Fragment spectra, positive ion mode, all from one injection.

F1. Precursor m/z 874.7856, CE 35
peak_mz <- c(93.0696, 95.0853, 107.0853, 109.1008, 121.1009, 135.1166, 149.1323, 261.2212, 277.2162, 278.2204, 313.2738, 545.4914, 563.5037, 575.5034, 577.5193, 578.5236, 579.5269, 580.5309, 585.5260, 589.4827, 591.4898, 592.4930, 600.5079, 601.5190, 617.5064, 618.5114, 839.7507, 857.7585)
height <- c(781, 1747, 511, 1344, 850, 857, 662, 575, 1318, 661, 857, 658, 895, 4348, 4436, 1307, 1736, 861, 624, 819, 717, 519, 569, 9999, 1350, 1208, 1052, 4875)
ann <- c("C7H9+", "C7H11+", "C8H11+", "C8H13+", "C9H13+", "C10H15+", "C11H17+", "C18H29O+", "C18H29O2+", NA, "C19H37O3+", "C36H65O3+", "C36H67O4+", "C37H67O4+", "C37H69O4+", NA, NA, NA, NA, "C37H65O5+", NA, "C36H66NO5+", NA, "C39H69O4+", NA, NA, NA, "C55H101O6+ loss of NH3")
Likely formula C55H100O6 ([M+NH4]+, ion C55H104NO6+). Confidence 0.99. Elutes at 10.7 min.

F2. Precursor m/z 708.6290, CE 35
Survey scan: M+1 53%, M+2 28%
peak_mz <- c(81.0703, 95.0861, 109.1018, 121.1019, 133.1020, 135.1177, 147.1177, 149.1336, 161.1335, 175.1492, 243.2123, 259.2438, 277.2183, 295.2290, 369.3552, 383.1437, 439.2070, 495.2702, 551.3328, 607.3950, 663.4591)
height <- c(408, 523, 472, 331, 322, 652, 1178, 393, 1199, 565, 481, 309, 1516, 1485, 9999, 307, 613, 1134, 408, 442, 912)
No confident match or formula. Elutes at 10.6 min.

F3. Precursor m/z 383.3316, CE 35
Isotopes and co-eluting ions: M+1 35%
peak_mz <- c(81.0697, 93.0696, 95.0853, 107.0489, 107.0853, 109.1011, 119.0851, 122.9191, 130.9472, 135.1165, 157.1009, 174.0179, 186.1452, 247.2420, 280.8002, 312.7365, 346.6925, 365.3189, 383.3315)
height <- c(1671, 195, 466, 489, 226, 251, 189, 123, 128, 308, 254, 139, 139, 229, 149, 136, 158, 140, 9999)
ann <- c("C6H9+", "C7H9+", "C7H11+", "C7H7O+", "C8H11+", "C8H13+", "C9H11+", NA, NA, "C10H15+", "C12H13+", NA, NA, "C18H31+", NA, NA, NA, "C27H41+ loss of H2O", "C27H43O+ precursor")
Ion formula C27H43O+; adduct and structure open. Confidence 1.00. Elutes at 10.8 min.

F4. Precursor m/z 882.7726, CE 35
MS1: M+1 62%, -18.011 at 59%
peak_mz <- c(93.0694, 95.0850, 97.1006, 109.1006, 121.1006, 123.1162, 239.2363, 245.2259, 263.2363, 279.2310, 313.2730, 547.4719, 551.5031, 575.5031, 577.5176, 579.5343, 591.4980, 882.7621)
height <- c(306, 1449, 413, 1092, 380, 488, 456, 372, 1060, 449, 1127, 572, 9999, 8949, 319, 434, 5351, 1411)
ann <- c(NA, NA, NA, "C8H13+", NA, "C9H15+", NA, "C18H29+", "C18H31O+", NA, "C19H37O3+", NA, "C35H67O4+", NA, "C37H69O4+", NA, NA, NA)
[M+NH4]+ of C53H100O8. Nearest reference: TG 50:1;O2; the fit is partial. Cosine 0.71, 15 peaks. Elutes at 10.7 min.

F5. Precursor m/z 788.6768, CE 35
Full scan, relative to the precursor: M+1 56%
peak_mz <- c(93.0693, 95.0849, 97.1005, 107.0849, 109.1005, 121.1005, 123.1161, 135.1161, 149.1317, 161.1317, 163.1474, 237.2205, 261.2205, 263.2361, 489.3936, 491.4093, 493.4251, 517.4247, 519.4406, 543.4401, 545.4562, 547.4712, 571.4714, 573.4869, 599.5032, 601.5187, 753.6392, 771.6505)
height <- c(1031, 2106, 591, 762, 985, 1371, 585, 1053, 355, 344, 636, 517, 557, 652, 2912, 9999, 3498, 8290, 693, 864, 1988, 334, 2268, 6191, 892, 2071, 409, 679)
ann <- c("C7H9+", "C7H11+", "C7H13+", "C8H11+", "C8H13+", "C9H13+", "C9H15+", "C10H15+", NA, NA, "C12H19+", "C16H29O+", "C18H29O+", "C18H31O+", "C31H53O4+", "C31H55O4+", "C31H57O4+", "C33H57O4+", "C33H59O4+", "C35H59O4+", "C35H61O4+", NA, "C37H63O4+", "C37H65O4+", "C39H67O4+", "C39H69O4+", "C49H85O5+ loss of H2O + NH3", "C49H87O6+ loss of NH3")
Level 3: TG 46:4 | C49H86O6 | [M+NH4]+. Elutes at 10.6 min.

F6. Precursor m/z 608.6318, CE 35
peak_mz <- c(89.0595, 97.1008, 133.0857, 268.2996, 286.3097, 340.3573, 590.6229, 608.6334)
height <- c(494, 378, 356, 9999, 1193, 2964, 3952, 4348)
ann <- c(NA, NA, NA, "C18H38N+", "C18H40NO+", "C22H46NO+", "C40H80NO+ loss of H2O", "C40H82NO2+ precursor")
Likely formula C40H81NO2 ([M+H]+, ion C40H82NO2+). Class: Fatty Acyls. Confidence 0.98. Elutes at 10.4 min.
Possible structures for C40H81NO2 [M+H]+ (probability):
- N-[(2S,3R)-3-hydroxyoctadecan-2-yl]docosanamide, CCCCCCCCCCCCCCCCCCCCCC(=O)NC(C)C(O)CCCCCCCCCCCCCCC, p=0.30
- CCCCCCCCCCCCCCCCCCCCCC(=O)NC(CO)CCCCCCCCCCCCCCCC (in silico), p=0.05
- something else, p=0.65

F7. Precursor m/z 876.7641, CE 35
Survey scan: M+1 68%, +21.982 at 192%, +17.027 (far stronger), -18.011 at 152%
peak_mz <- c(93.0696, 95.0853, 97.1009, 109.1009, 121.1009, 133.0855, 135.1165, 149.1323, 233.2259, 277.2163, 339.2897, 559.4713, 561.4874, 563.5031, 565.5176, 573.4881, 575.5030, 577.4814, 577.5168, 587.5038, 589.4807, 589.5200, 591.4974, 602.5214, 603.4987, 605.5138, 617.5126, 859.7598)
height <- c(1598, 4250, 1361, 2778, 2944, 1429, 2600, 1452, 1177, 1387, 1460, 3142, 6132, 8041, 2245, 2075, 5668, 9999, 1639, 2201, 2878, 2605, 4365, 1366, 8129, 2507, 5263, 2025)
ann <- c("C7H9+", "C7H11+", "C7H13+", "C8H13+", "C9H13+", NA, "C10H15+", "C11H17+", "C17H29+", "C18H29O2+", "C21H39O3+", "C36H63O4+", "C36H65O4+", "C36H67O4+", "C36H69O4+", "C37H65O4+", "C37H67O4+", "C36H65O5+", "C37H69O4+", "C38H67O4+", "C37H65O5+", "C38H69O4+", "C37H67O5+", NA, "C38H67O5+", "C38H69O5+", "C39H69O5+", "C54H101NO6+•")
Tentative composition C54H102NO7+. Confidence 0.54. Elutes at 10.8 min.

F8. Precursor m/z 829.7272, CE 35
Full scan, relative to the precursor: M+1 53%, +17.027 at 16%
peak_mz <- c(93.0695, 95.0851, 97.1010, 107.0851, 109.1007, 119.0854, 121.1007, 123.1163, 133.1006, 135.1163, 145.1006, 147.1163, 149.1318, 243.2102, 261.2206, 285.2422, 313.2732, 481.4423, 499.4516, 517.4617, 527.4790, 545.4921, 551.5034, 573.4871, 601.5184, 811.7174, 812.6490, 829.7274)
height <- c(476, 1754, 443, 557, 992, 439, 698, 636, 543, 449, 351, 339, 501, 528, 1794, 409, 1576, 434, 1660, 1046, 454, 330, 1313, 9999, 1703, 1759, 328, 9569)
ann <- c("C7H9+", "C7H11+", "C7H13+", "C8H11+", "C8H13+", "C9H11+", "C9H13+", "C9H15+", "C10H13+", "C10H15+", NA, NA, "C11H17+", "C18H27+", "C18H29O+", "C17H33O3+", "C19H37O3+", NA, "C34H59O2+", "C34H61O3+", "C36H63O2+", NA, "C35H67O4+", "C37H65O4+", "C39H69O4+", "C53H95O5+ loss of H2O", NA, "C53H97O6+ precursor")
Likely formula C53H96O6 ([M+H]+, ion C53H97O6+). Class: Glycerolipids. Confidence 0.97. Elutes at 10.4 min.

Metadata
Organism or sample type: Homo sapiens
Mass spectrometer: Obitrap ID-X Tribrid
Run details: clinical group: deceased body donor; method: reversed-phase C18, positive ESI, lipidomics; time: 2-10 days (fresh, pre-placement); decomposition stage: Fresh; material: tibial bone
Study: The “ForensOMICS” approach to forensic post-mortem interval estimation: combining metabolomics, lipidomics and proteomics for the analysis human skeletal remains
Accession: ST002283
